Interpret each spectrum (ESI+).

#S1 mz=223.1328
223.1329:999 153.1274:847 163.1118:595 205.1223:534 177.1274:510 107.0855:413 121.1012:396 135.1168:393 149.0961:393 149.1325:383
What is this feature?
Ion formula C13H19O3+; adduct and structure open. Retention 7.4 min.
Peak assignments: 107.0855: C8H11+ (loss of C5H8O3); 135.1168: C10H15+ (loss of C3H4O3); 149.0961: C10H13O+ (loss of C3H6O2); 149.1325: C11H17+ (loss of C2H2O3); 153.1274: C10H17O+ (loss of C3H2O2); 163.1118: C11H15O+ (loss of C2H4O2); 177.1274: C12H17O+ (loss of CH2O2); 205.1223: C13H17O2+ (loss of H2O); 223.1329: precursor

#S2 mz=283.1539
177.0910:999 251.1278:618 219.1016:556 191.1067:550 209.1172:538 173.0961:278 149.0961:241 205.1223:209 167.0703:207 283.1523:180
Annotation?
Ion C15H23O5+, likely [M+H]+ of C15H22O5; structure open. Retention 7.0 min.
Peak assignments: 149.0961: C10H13O+ (loss of C5H10O4); 167.0703: C9H11O3+ (loss of C6H12O2); 173.0961: C12H13O+ (loss of C3H10O4); 177.0910: C11H13O2+ (loss of C4H10O3); 191.1067: C12H15O2+ (loss of C3H8O3); 205.1223: C13H17O2+ (loss of C2H6O3); 209.1172: C12H17O3+ (loss of C3H6O2); 219.1016: C13H15O3+ (loss of C2H8O2); 251.1278: C14H19O4+ (loss of CH4O); 283.1523: precursor

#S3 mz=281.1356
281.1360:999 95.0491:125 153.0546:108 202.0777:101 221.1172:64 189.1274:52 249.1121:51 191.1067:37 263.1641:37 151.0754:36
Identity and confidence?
Ion C13H22NaO5+, likely [M+Na]+ of C13H22O5; structure open. Another ion of the same compound would help confirm this. Retention 7.4 min.
Peak assignments: 95.0491: C6H7O+ (loss of C7H15NaO4); 151.0754: C9H11O2+ (loss of C4H11NaO3); 153.0546: C8H9O3+ (loss of C5H13NaO2); 189.1274: C13H17O+ (loss of H5NaO4); 191.1067: C12H15O2+ (loss of CH7NaO3); 221.1172: C13H17O3+ (loss of H5NaO2); 281.1360: precursor

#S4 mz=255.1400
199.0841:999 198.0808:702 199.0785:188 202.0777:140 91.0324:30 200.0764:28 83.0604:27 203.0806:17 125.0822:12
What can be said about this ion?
Unassigned. Retention 7.3 min.

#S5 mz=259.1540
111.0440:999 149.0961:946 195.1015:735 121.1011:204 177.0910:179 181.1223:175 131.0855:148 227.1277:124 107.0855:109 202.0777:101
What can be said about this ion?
Ion C13H23O5+, likely [M+H]+ of C13H22O5; structure open. Likely class: Fatty Acyls. Retention 7.2 min.
Peak assignments: 107.0855: C8H11+ (loss of C5H12O5); 111.0440: C6H7O2+ (loss of C7H16O3); 131.0855: C10H11+ (loss of C3H12O5); 149.0961: C10H13O+ (loss of C3H10O4); 177.0910: C11H13O2+ (loss of C2H10O3); 181.1223: C11H17O2+ (loss of C2H6O3); 195.1015: C11H15O3+ (loss of C2H8O2); 227.1277: C12H19O4+ (loss of CH4O)
Ranked candidates for C13H22O5 [M+H]+: dimethyl 6-oxoundecanedioate, COC(=O)CCCCC(=O)CCCCC(=O)OC: 13%; other: 87%

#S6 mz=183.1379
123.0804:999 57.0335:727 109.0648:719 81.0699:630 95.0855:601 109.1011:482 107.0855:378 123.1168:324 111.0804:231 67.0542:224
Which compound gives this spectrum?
Ion formula C11H19O2+; adduct and structure open. Retention 7.0 min.
Peak assignments: 57.0335: C3H5O+ (loss of C8H14O); 67.0542: C5H7+ (loss of C6H12O2); 81.0699: C6H9+ (loss of C5H10O2); 95.0855: C7H11+ (loss of C4H8O2); 107.0855: C8H11+ (loss of C3H8O2); 109.0648: C7H9O+ (loss of C4H10O); 109.1011: C8H13+ (loss of C3H6O2); 111.0804: C7H11O+ (loss of C4H8O); 123.1168: C9H15+ (loss of C2H4O2)

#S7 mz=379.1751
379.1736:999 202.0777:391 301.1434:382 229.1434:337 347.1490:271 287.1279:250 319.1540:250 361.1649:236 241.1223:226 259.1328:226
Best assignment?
Ion C20H27O7+, likely [M+H]+ of C20H26O7; structure open. Retention 7.1 min.
Peak assignments: 229.1434: C12H21O4+ (loss of C8H6O3); 241.1223: C16H17O2+ (loss of C4H10O5); 259.1328: C16H19O3+ (loss of C4H8O4); 287.1279: C17H19O4+ (loss of C3H8O3); 301.1434: C18H21O4+ (loss of C2H6O3); 319.1540: C18H23O5+ (loss of C2H4O2); 347.1490: C19H23O6+ (loss of CH4O); 361.1649: C20H25O6+ (loss of H2O); 379.1736: precursor

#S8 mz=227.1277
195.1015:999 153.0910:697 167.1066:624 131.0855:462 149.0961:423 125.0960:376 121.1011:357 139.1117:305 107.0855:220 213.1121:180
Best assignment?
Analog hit: Methyl jasmonate | CCC=CCC1C(=O)CCC1CC(=O)OC | [M+H]+ | delta +1.9793 | +O -CH2. Formula C12H18O4, [M+H]+. The formula is firmer than the structure. Retention 7.4 min.
Peak assignments: 107.0855: C8H11+ (loss of C4H8O4); 125.0960: C8H13O+ (loss of C4H6O3); 131.0855: C10H11+ (loss of C2H8O4); 149.0961: C10H13O+ (loss of C2H6O3); 153.0910: C9H13O2+ (loss of C3H6O2); 167.1066: C10H15O2+ (loss of C2H4O2); 195.1015: C11H15O3+ (loss of CH4O)

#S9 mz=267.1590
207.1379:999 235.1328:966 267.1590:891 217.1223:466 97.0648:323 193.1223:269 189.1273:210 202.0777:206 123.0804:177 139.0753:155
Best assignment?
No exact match. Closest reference: Methyl jasmonate, CCC=CCC1C(=O)CCC1CC(=O)OC ([M+H]+ 225.1485), shifted by +42.0106 (+C2H2O). Ion C15H23O4+, neutral C15H22O4. Treat the relationship as a lead only. Retention 7.3 min.
Peak assignments: 97.0648: C6H9O+ (loss of C9H14O3); 139.0753: C8H11O2+ (loss of C7H12O2); 189.1273: C13H17O+ (loss of C2H6O3); 193.1223: C12H17O2+ (loss of C3H6O2); 207.1379: C13H19O2+ (loss of C2H4O2); 217.1223: C14H17O2+ (loss of CH6O2); 235.1328: C14H19O3+ (loss of CH4O); 267.1590: precursor

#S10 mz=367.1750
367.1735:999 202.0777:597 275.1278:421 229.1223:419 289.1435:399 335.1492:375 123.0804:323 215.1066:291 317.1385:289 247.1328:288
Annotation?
Ion C19H27O7+, likely [M+H]+ of C19H26O7; structure open. Retention 7.2 min.
Peak assignments: 215.1066: C14H15O2+ (loss of C5H12O5); 229.1223: C15H17O2+ (loss of C4H10O5); 247.1328: C15H19O3+ (loss of C4H8O4); 275.1278: C16H19O4+ (loss of C3H8O3); 289.1435: C17H21O4+ (loss of C2H6O3); 317.1385: C18H21O5+ (loss of CH6O2); 335.1492: C18H23O6+ (loss of CH4O); 367.1735: precursor

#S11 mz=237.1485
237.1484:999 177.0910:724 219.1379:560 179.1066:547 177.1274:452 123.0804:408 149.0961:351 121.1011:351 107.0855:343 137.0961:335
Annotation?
Ion C14H21O3+, likely [M+H]+ of C14H20O3; structure open. Retention 7.3 min.
Peak assignments: 107.0855: C8H11+ (loss of C6H10O3); 137.0961: C9H13O+ (loss of C5H8O2); 149.0961: C10H13O+ (loss of C4H8O2); 177.0910: C11H13O2+ (loss of C3H8O); 177.1274: C12H17O+ (loss of C2H4O2); 179.1066: C11H15O2+ (loss of C3H6O); 219.1379: C14H19O2+ (loss of H2O); 237.1484: precursor

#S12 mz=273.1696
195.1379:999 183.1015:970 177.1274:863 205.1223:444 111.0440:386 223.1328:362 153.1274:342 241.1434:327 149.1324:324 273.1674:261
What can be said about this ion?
Ion C14H25O5+, likely [M+H]+ of C14H24O5; structure open. Retention 7.1 min.
Peak assignments: 111.0440: C6H7O2+ (loss of C8H18O3); 149.1324: C11H17+ (loss of C3H8O5); 153.1274: C10H17O+ (loss of C4H8O4); 177.1274: C12H17O+ (loss of C2H8O4); 183.1015: C10H15O3+ (loss of C4H10O2); 195.1379: C12H19O2+ (loss of C2H6O3); 205.1223: C13H17O2+ (loss of CH8O3); 223.1328: C13H19O3+ (loss of CH6O2); 241.1434: C13H21O4+ (loss of CH4O); 273.1674: precursor

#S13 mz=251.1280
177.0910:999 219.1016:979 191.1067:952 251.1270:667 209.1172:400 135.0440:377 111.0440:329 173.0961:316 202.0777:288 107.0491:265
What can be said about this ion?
Ion formula C14H19O4+; adduct and structure open. May be an in-source fragment. Retention 7.1 min.
Peak assignments: 107.0491: C7H7O+ (loss of C7H12O3); 111.0440: C6H7O2+ (loss of C8H12O2); 135.0440: C8H7O2+ (loss of C6H12O2); 173.0961: C12H13O+ (loss of C2H6O3); 177.0910: C11H13O2+ (loss of C3H6O2); 191.1067: C12H15O2+ (loss of C2H4O2); 209.1172: C12H17O3+ (loss of C2H2O); 219.1016: C13H15O3+ (loss of CH4O); 251.1270: precursor

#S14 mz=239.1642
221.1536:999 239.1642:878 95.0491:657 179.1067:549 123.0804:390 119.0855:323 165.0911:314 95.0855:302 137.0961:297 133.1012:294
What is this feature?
Ion C14H23O3+, likely [M+H]+ of C14H22O3; structure open. Retention 7.0 min.
Peak assignments: 95.0491: C6H7O+ (loss of C8H16O2); 95.0855: C7H11+ (loss of C7H12O3); 119.0855: C9H11+ (loss of C5H12O3); 133.1012: C10H13+ (loss of C4H10O3); 137.0961: C9H13O+ (loss of C5H10O2); 165.0911: C10H13O2+ (loss of C4H10O); 179.1067: C11H15O2+ (loss of C3H8O); 221.1536: C14H21O2+ (loss of H2O); 239.1642: precursor

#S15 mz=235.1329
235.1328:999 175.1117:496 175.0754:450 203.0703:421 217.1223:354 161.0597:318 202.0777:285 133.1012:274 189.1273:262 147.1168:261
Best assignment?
Ion formula C14H19O3+; adduct and structure open. Co-elutes with S9, which gives this ion as a fragment: possibly formed in the source. Retention 7.3 min.
Peak assignments: 133.1012: C10H13+ (loss of C4H6O3); 147.1168: C11H15+ (loss of C3H4O3); 161.0597: C10H9O2+ (loss of C4H10O); 175.0754: C11H11O2+ (loss of C3H8O); 175.1117: C12H15O+ (loss of C2H4O2); 189.1273: C13H17O+ (loss of CH2O2); 217.1223: C14H17O2+ (loss of H2O); 235.1328: precursor

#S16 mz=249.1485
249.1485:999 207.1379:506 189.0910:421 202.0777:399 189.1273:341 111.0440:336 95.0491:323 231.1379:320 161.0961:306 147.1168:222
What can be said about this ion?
Ion formula C15H21O3+; adduct and structure open. Retention 7.2 min.
Peak assignments: 95.0491: C6H7O+ (loss of C9H14O2); 111.0440: C6H7O2+ (loss of C9H14O); 147.1168: C11H15+ (loss of C4H6O3); 161.0961: C11H13O+ (loss of C4H8O2); 189.0910: C12H13O2+ (loss of C3H8O); 189.1273: C13H17O+ (loss of C2H4O2); 207.1379: C13H19O2+ (loss of C2H2O); 231.1379: C15H19O2+ (loss of H2O); 249.1485: precursor

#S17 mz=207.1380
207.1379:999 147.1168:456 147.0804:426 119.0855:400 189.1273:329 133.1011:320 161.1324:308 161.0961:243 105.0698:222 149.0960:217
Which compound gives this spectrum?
Ion formula C13H19O2+; adduct and structure open. Retention 7.3 min.
Peak assignments: 105.0698: C8H9+ (loss of C5H10O2); 119.0855: C9H11+ (loss of C4H8O2); 133.1011: C10H13+ (loss of C3H6O2); 147.0804: C10H11O+ (loss of C3H8O); 147.1168: C11H15+ (loss of C2H4O2); 149.0960: C10H13O+ (loss of C3H6O); 161.0961: C11H13O+ (loss of C2H6O); 161.1324: C12H17+ (loss of CH2O2); 189.1273: C13H17O+ (loss of H2O); 207.1379: precursor

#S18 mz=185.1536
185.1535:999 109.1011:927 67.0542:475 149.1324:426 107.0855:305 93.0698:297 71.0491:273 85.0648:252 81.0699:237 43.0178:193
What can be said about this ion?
Ion C11H21O2+, likely [M+H]+ of C11H20O2; structure open. Retention 7.2 min.
Peak assignments: 43.0178: C2H3O+ (loss of C9H18O); 67.0542: C5H7+ (loss of C6H14O2); 71.0491: C4H7O+ (loss of C7H14O); 81.0699: C6H9+ (loss of C5H12O2); 85.0648: C5H9O+ (loss of C6H12O); 93.0698: C7H9+ (loss of C4H12O2); 107.0855: C8H11+ (loss of C3H10O2); 109.1011: C8H13+ (loss of C3H8O2); 149.1324: C11H17+ (loss of 2 H2O); 185.1535: precursor

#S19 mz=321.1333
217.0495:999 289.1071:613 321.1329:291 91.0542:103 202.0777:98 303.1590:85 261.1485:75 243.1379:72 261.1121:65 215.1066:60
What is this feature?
Ion formula C17H21O6+; adduct and structure open. Retention 7.1 min.
Peak assignments: 91.0542: C7H7+; 215.1066: C14H15O2+ (loss of C3H6O4); 217.0495: C12H9O4+ (loss of C5H12O2); 243.1379: C16H19O2+ (loss of CH2O4); 261.1121: C15H17O4+ (loss of C2H4O2); 289.1071: C16H17O5+ (loss of CH4O); 321.1329: precursor

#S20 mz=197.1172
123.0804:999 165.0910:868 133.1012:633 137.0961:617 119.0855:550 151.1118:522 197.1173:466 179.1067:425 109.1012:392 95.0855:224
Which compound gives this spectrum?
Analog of Methyl jasmonate (CCC=CCC1C(=O)CCC1CC(=O)OC); mass difference -28.0313, -C2H4. Ion C11H17O3+, neutral C11H16O3. The scaffold is a hypothesis. Retention 7.1 min.
Peak assignments: 95.0855: C7H11+ (loss of C4H6O3); 109.1012: C8H13+ (loss of C3H4O3); 119.0855: C9H11+ (loss of C2H6O3); 133.1012: C10H13+ (loss of CH2O2 + H2O); 137.0961: C9H13O+ (loss of C2H4O2); 151.1118: C10H15O+ (loss of CH2O2); 165.0910: C10H13O2+ (loss of CH4O); 179.1067: C11H15O2+ (loss of H2O); 197.1173: precursor

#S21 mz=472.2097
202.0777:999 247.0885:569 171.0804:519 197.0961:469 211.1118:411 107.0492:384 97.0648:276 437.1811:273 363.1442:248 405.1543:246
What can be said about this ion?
Ion formula C23H35ClNO7+; adduct and structure open. Retention 7.1 min.
Peak assignments: 97.0648: C6H9O+; 107.0492: C7H7O+; 171.0804: C12H11O+; 197.0961: C14H13O+; 211.1118: C15H15O+; 247.0885: C15H16ClO+; 363.1442: C16H26ClNO6+•; 405.1543: C18H28ClNO7+•

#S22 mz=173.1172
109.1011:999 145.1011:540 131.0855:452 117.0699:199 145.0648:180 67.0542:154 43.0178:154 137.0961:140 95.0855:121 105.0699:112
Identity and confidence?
Ion C9H17O3+, likely [M+H]+ of C9H16O3; structure open. Retention 6.9 min.
Peak assignments: 43.0178: C2H3O+ (loss of C7H14O2); 67.0542: C5H7+ (loss of C4H10O3); 95.0855: C7H11+ (loss of C2H6O3); 105.0699: C8H9+ (loss of CH8O3); 109.1011: C8H13+ (loss of CH2O2 + H2O); 137.0961: C9H13O+ (loss of 2 H2O)

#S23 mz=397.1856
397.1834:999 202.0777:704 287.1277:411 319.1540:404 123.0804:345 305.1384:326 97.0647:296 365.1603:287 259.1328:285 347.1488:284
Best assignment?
Ion C20H29O8+, likely [M+H]+ of C20H28O8; structure open. Retention 7.1 min.
Peak assignments: 97.0647: C6H9O+; 259.1328: C16H19O3+ (loss of C4H10O5); 287.1277: C17H19O4+ (loss of C3H10O4); 305.1384: C17H21O5+ (loss of C3H8O3); 319.1540: C18H23O5+ (loss of C2H6O3); 347.1488: C19H23O6+ (loss of CH6O2); 365.1603: C19H25O7+ (loss of CH4O); 397.1834: precursor

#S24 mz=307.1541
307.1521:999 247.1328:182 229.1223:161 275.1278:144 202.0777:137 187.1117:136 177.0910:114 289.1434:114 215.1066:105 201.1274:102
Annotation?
Ion formula C17H23O5+; adduct and structure open. Another ion of the same compound would help confirm this. Retention 7.3 min.
Peak assignments: 177.0910: C11H13O2+ (loss of C6H10O3); 187.1117: C13H15O+ (loss of C4H8O4); 201.1274: C14H17O+ (loss of C3H6O4); 215.1066: C14H15O2+ (loss of C3H8O3); 229.1223: C15H17O2+ (loss of C2H6O3); 247.1328: C15H19O3+ (loss of C2H4O2); 275.1278: C16H19O4+ (loss of CH4O); 289.1434: C17H21O4+ (loss of H2O); 307.1521: precursor

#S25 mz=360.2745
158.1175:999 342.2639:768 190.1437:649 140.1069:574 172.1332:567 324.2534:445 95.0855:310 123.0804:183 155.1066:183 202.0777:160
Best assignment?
Ion C19H38NO5+, likely [M+H]+ of C19H37NO5; structure open. Retention 7.0 min.
Peak assignments: 95.0855: C7H11+; 140.1069: C8H14NO+; 155.1066: C9H15O2+; 158.1175: C8H16NO2+; 172.1332: C9H18NO2+ (loss of C10H20O3); 190.1437: C9H20NO3+ (loss of C10H18O2); 324.2534: C19H34NO3+ (loss of 2 H2O); 342.2639: C19H36NO4+ (loss of H2O)

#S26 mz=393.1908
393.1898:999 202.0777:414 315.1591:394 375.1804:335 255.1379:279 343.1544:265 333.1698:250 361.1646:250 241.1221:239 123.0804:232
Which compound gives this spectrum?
Ion formula C21H29O7+; adduct and structure open. Retention 7.2 min.
Peak assignments: 241.1221: C16H17O2+ (loss of C5H12O5); 255.1379: C17H19O2+ (loss of C4H10O5); 315.1591: C19H23O4+ (loss of C2H6O3); 333.1698: C19H25O5+ (loss of C2H4O2); 343.1544: C20H23O5+ (loss of CH6O2); 361.1646: C20H25O6+ (loss of CH4O); 375.1804: C21H27O6+ (loss of H2O); 393.1898: precursor

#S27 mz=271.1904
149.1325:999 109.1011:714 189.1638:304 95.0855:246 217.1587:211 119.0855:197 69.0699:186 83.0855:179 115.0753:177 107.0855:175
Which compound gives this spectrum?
Ion C15H27O4+, likely [M+H]+ of C15H26O4; structure open. Retention 7.2 min.
Peak assignments: 69.0699: C5H9+; 83.0855: C6H11+ (loss of C9H16O4); 95.0855: C7H11+ (loss of C8H16O4); 107.0855: C8H11+ (loss of C7H16O4); 109.1011: C8H13+ (loss of C7H14O4); 115.0753: C6H11O2+ (loss of C9H16O2); 119.0855: C9H11+ (loss of C6H16O4); 149.1325: C11H17+ (loss of C4H10O4); 189.1638: C14H21+ (loss of CH6O4); 217.1587: C15H21O+ (loss of 3 H2O)

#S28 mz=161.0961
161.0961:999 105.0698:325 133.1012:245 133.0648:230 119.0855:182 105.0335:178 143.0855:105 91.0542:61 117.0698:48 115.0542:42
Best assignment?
Ion formula C11H13O+; adduct and structure open. Retention 7.0 min.
Peak assignments: 91.0542: C7H7+ (loss of C4H6O); 105.0335: C7H5O+ (loss of C4H8); 105.0698: C8H9+ (loss of C3H4O); 115.0542: C9H7+ (loss of C2H6O); 117.0698: C9H9+ (loss of C2H4O); 119.0855: C9H11+ (loss of C2H2O); 133.0648: C9H9O+ (loss of C2H4); 133.1012: C10H13+ (loss of CO); 143.0855: C11H11+ (loss of H2O); 161.0961: precursor

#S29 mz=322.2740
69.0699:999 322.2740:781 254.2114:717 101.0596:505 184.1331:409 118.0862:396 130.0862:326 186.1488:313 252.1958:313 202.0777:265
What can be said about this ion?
Ion formula C20H36NO2+; adduct and structure open. Retention 7.3 min.
Peak assignments: 69.0699: C5H9+; 101.0596: C5H9O2+; 118.0862: C5H12NO2+; 130.0862: C6H12NO2+ (loss of C14H24); 184.1331: C10H18NO2+ (loss of C10H18); 186.1488: C10H20NO2+ (loss of C10H16); 252.1958: C15H26NO2+ (loss of C5H10); 254.2114: C15H28NO2+ (loss of C5H8); 322.2740: precursor

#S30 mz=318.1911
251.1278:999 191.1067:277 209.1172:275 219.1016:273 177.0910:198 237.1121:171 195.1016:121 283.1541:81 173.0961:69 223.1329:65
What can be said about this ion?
Ion C15H28NO6+, likely [M+NH4]+ of C15H24O6; structure open. Retention 7.1 min.
Peak assignments: 173.0961: C12H13O+ (loss of C3H15NO5); 191.1067: C12H15O2+ (loss of C3H13NO4); 209.1172: C12H17O3+ (loss of C3H11NO3); 219.1016: C13H15O3+ (loss of C2H13NO3); 223.1329: C13H19O3+ (loss of C2H9NO3); 237.1121: C13H17O4+ (loss of C2H11NO2); 251.1278: C14H19O4+ (loss of CH9NO2); 283.1541: C15H23O5+ (loss of H2O + NH3)

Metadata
MS platform: Orbitrap Exploris 120
Preparation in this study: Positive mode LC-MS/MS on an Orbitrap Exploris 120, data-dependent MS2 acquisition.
Sample: method: positive mode, MS2, Orbitrap Exploris 120; material: algal extract mixed with marine dissolved organic matter
Title: DOM Interlab LCMS Study - Lab 19
Tags: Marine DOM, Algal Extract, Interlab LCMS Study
